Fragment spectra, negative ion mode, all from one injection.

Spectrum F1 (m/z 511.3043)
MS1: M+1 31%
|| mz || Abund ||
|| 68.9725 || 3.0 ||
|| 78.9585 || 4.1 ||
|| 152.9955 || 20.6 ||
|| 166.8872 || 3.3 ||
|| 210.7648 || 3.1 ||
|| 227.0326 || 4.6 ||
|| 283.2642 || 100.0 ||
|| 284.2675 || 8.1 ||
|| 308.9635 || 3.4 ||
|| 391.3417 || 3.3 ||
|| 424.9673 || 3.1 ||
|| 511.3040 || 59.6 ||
LPG 18:0, C24H49O9P, [M-H]-; lysophosphatidylglycerol by its class-specific fragments. Eluted at 10.6 min. CE 35.
Peaks: 511.3040 C24H48O9P- (precursor) | 283.2642 C18H35O2- | 227.0326 C6H12O7P- | 152.9955 C3H6O5P- | 78.9585 O3P-

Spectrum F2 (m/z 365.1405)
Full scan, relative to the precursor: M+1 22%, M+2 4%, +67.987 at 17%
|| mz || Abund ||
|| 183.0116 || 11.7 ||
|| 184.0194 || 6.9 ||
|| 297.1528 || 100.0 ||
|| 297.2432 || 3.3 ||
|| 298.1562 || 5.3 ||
C17H26NaO5S-; most likely C16H26O3S as [M-H+HCOONa]-. No structure assigned. Class: Benzene and substituted derivatives. This ion alone may not settle the call. Eluted at 10.6 min. CE 35.
Peaks: 297.1528 C16H25O3S- | 183.0116 C8H7O3S-

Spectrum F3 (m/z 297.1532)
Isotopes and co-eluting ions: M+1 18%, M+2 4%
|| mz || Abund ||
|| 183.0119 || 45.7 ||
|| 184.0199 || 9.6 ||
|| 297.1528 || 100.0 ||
C16H25O3S-; most likely C16H26O3S as [M-H]-. No structure assigned. Class: Benzene and substituted derivatives. Eluted at 10.6 min. CE 35.
Chance of each structure for C16H26O3S [M-H]-: 4-decan-3-ylbenzenesulfonic acid, CCCCCCCC(CC)c1ccc(S(=O)(=O)O)cc1: 19% | 4-decan-2-ylbenzenesulfonic acid, CCCCCCCCC(C)c1ccc(S(=O)(=O)O)cc1: 7% | 4-decylbenzenesulfonic acid, CCCCCCCCCCc1ccc(S(=O)(=O)O)cc1: 5% | 4-decan-5-ylbenzenesulfonic acid, CCCCCC(CCCC)c1ccc(S(=O)(=O)O)cc1: 4% | C10-LAS, CCCCCCC(CCC)c1ccc(S(=O)(=O)O)cc1: 4% | other: 61%
Peaks: 297.1528 C16H25O3S- (precursor) | 184.0199 C8H8O3S-• | 183.0119 C8H7O3S-

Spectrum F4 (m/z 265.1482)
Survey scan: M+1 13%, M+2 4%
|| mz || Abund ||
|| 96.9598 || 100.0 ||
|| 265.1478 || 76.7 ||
Dodecyl sulfate, CCCCCCCCCCCCOS(=O)(=O)O or a close isomer (C12H26O4S, [M-H]-). Class: Organic sulfuric acids and derivatives. Eluted at 10.6 min. CE 35.
Chance of each structure for C12H26O4S [M-H]-: Dodecyl sulfate, CCCCCCCCCCCCOS(=O)(=O)O: 91% | other: 9%
Peaks: 265.1478 C12H25O4S- (precursor) | 96.9598 HO4S-

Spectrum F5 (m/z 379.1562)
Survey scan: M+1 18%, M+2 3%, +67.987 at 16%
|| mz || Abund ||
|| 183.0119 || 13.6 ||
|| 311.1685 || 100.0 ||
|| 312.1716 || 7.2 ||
C18H28NaO5S-; most likely C17H28O3S as [M-H+HCOONa]-. No structure assigned. Class: Benzene and substituted derivatives. This ion alone may not settle the call. Eluted at 10.6 min. CE 35.
Peaks: 311.1685 C17H27O3S- | 183.0119 C8H7O3S-

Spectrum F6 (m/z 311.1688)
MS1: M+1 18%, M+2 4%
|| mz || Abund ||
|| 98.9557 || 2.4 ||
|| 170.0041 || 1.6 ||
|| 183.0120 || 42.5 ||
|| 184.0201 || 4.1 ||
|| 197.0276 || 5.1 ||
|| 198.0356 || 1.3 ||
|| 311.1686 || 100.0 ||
The ion is C17H27O3S-. Class: Benzene and substituted derivatives. Eluted at 10.6 min. CE 35.
Peaks: 311.1686 C17H27O3S- (precursor) | 197.0276 C9H9O3S- | 183.0120 C8H7O3S-

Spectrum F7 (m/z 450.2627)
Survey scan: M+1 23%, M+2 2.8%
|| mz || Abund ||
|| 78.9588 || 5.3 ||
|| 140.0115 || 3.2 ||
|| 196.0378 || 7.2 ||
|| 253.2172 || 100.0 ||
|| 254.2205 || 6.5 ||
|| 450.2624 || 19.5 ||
Fragments are those of a lysophosphatidylethanolamine. Mass fits LPE 16:1, C21H42NO7P, as [M-H]-. The chain is known only by its carbons and double bonds. Eluted at 10.6 min. CE 35.
Peaks: 450.2624 C21H41NO7P- (precursor) | 253.2172 C16H29O2- | 196.0378 C5H11NO5P- | 78.9588 O3P-

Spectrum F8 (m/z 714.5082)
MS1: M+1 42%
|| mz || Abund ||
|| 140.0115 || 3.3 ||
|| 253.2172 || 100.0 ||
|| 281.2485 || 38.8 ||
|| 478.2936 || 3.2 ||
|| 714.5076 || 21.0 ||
Level 3: PE 16:1_18:1 | C39H74NO8P | [M-H]-. Eluted at 10.6 min. CE 35.
Peaks: 714.5076 C39H73NO8P- (precursor) | 281.2485 C18H33O2- | 253.2172 C16H29O2-

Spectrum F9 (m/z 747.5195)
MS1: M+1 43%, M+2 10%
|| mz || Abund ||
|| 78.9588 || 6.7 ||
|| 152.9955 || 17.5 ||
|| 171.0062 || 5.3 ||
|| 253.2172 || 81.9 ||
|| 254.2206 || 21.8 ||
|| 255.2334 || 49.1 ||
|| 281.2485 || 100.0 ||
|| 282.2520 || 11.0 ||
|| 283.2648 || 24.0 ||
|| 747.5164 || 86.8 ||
PG 34:1, C40H77O10P, [M-H]-; phosphatidylglycerol (or its isomer BMP) by its class-specific fragments. Eluted at 10.6 min. CE 35.
Peaks: 747.5164 C40H76O10P- (precursor) | 283.2648 C18H35O2- | 281.2485 C18H33O2- | 255.2334 C16H31O2- | 253.2172 C16H29O2- | 171.0062 C3H8O6P- | 152.9955 C3H6O5P- | 78.9588 O3P-

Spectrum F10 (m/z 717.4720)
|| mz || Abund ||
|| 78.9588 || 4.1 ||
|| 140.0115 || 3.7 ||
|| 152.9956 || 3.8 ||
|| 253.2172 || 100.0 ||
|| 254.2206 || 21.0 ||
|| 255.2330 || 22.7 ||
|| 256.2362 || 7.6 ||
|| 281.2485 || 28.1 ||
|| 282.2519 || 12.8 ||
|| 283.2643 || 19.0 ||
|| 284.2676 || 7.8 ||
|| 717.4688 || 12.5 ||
The ion is C38H70O10P-. Class: Glycerophospholipids. Eluted at 10.6 min. CE 35.
Peaks: 717.4688 C38H70O10P- (precursor) | 283.2643 C18H35O2- | 281.2485 C18H33O2- | 255.2330 C16H31O2- | 253.2172 C16H29O2- | 78.9588 O3P-

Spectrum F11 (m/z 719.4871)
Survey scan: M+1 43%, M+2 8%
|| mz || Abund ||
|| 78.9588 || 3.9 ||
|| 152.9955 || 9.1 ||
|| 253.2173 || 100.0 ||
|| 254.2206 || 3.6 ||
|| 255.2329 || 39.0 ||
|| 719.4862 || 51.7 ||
PG 16:0_16:1, C38H73O10P, [M-H]-; phosphatidylglycerol (or its isomer BMP) by its class-specific fragments. Eluted at 10.6 min. CE 35.
Peaks: 719.4862 C38H72O10P- (precursor) | 255.2329 C16H31O2- | 253.2173 C16H29O2- | 152.9955 C3H6O5P-

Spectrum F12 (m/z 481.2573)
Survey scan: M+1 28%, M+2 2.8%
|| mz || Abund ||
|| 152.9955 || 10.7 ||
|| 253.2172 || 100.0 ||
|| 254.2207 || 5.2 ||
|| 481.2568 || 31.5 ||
Lipid: LPG 16:1 (C22H43O9P, [M-H]-). Eluted at 10.6 min. CE 35.
Peaks: 481.2568 C22H42O9P- (precursor) | 253.2172 C16H29O2- | 152.9955 C3H6O5P-

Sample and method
Species: Vibrio cholerae
Acquired on: Thermo Fusion Orbitrap
Study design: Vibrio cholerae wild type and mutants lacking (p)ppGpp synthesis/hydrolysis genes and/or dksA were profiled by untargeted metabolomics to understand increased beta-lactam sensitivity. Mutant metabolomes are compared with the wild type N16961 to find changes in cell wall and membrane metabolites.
This injection: material: bacterial cells; method: rp neg; strain: N16961 background; factor: mutanat; sample source: Bacterial origin
Study: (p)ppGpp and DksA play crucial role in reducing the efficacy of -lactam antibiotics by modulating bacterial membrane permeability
